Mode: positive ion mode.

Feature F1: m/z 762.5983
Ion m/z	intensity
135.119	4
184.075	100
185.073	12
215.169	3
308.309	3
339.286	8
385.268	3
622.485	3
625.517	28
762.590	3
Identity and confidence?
Level 3: PC 34:0 | C42H84NO8P | [M+H]+. It comes off at 9.7 min.
Fragment ions: 339.286: C21H39O3+

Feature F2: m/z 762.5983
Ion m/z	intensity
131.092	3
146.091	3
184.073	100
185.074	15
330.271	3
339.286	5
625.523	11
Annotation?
Level 3: PC 34:0 | C42H84NO8P | [M+H]+. It comes off at 10.3 min.

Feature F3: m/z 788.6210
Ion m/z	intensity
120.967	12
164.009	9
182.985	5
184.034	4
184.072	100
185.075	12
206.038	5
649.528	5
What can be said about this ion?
Likely formula C44H86NO8P ([M+H]+, ion C44H87NO8P+). Class: Glycerophospholipids. (p = 0.95). It comes off at 12.0 min.
Fragment ions: 182.985: C7H4O4P+

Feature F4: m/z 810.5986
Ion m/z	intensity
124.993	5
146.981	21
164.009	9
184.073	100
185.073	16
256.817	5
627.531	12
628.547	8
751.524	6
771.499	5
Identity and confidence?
Ion formula C44H86NNaO8P+; adduct and structure open. Class: Glycerophospholipids. (p = 0.95). It comes off at 12.2 min.
Fragment ions: 751.524: C41H77NaO8P+ | 164.009: C2H8NNaO4P+ | 146.981: C2H5NaO4P+

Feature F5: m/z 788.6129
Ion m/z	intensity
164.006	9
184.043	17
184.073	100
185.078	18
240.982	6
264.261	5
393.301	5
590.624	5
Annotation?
phosphatidylcholine; PC 36:1; C44H86NO8P; [M+H]+. It comes off at 12.3 min.
Fragment ions: 590.624: C40H80NO+ | 393.301: C24H41O4+

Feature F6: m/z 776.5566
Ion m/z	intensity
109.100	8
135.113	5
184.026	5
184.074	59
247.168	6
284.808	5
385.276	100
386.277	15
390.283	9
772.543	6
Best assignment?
Ion formula C45H79NO7P+; adduct and structure open. Class: Glycerophospholipids. (p = 0.99). It comes off at 13.2 min.
Fragment ions: 247.168: C16H23O2+ | 109.100: C8H13+

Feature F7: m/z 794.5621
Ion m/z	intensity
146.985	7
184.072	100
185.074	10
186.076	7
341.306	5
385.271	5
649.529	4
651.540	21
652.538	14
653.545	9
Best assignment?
Ion formula C45H81NO8P+; adduct and structure open. Class: Glycerophospholipids. (p = 0.99). It comes off at 13.3 min.
Fragment ions: 649.529: C40H74O4P+ | 146.985: C4H4O4P+

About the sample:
Acquired on: maXis
Sample: method: C18 reverse phase, ESI positive, maXis Impact HD; run type: blank
Project: Antibiotic Mice All Tissue
Tags: Antibiotics, Bile Acids, Mice tissue
